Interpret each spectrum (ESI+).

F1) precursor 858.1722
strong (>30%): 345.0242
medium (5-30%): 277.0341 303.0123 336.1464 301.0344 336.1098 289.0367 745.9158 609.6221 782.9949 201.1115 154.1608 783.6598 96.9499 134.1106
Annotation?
Not annotated. RT 4.5 min.

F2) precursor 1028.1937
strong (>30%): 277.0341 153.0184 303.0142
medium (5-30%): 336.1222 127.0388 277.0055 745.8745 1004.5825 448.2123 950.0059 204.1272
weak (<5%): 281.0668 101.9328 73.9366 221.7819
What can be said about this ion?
No annotation. RT 4.5 min.

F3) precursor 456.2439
strong (>30%): 145.1223 [C8H17O2+]
medium (5-30%): 133.0496 [C5H9O4+] 115.0392 [C5H7O3+] 127.1119 [C8H15O+] 87.0445 [C4H7O2+] 97.0288 [C5H5O2+] 99.0807 [C6H11O+]
weak (<5%): 71.0865 [C5H11+] 69.0342 336.1808
Annotation?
C19H38NO11+; most likely C19H34O11 as [M+NH4]+. No structure assigned. Confidence 0.99. RT 4.6 min.
Candidates for C19H34O11 [M+NH4]+, with the chance of each: CCCCCC(=O)CCOC1OC(COC2OCC(O)(CO)C2O)C(O)C(O)C1O (in silico) 0.09 | CCCCCC(=O)CCOC1OC(CO)C(O)C(O)C1OC1OCC(O)(CO)C1O (in silico) 0.03 | none of these 0.88

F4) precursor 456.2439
strong (>30%): 145.1223 [C8H17O2+]
medium (5-30%): 133.0497 [C5H9O4+] 115.0392 [C5H7O3+] 99.0809 [C6H11O+] 127.1117 [C8H15O+] 87.0446 [C4H7O2+] 97.0289 [C5H5O2+]
weak (<5%): 85.0287 69.0342 71.0863
Annotation?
C19H38NO11+; most likely C19H34O11 as [M+NH4]+. No structure assigned. Confidence 0.99. RT 4.6 min.
Candidates for C19H34O11 [M+NH4]+, with the chance of each: CCCCCC(=O)CCOC1OC(COC2OCC(O)(CO)C2O)C(O)C(O)C1O (in silico) 0.09 | CCCCCC(=O)CCOC1OC(CO)C(O)C(O)C1OC1OCC(O)(CO)C1O (in silico) 0.03 | none of these 0.88

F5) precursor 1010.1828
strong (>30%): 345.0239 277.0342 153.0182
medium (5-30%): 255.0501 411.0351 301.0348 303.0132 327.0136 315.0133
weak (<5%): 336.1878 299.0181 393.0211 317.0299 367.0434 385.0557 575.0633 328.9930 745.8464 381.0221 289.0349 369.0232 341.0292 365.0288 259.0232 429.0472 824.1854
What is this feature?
Unknown. RT 4.7 min.

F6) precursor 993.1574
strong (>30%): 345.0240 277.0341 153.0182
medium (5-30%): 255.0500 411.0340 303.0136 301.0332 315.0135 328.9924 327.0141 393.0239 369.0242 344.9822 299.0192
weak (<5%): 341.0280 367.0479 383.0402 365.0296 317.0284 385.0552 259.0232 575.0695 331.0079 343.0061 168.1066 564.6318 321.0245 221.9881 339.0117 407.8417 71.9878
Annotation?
Unknown. RT 4.7 min.

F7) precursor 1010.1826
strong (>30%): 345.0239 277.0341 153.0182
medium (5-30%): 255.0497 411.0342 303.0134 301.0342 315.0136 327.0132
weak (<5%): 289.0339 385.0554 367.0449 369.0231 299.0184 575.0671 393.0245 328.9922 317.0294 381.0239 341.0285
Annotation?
No annotation. RT 4.7 min.

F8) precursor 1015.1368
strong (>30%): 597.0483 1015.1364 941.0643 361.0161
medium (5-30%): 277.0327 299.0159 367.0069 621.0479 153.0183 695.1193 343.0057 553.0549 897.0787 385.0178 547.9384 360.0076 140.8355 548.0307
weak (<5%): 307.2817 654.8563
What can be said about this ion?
No confident match or formula. RT 4.7 min.

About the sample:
Organism: Medinilla magnifica
MS platform: Orbitrap Fusion
This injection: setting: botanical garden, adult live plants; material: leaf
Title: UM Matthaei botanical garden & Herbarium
Keywords: Plant peptides
MassIVE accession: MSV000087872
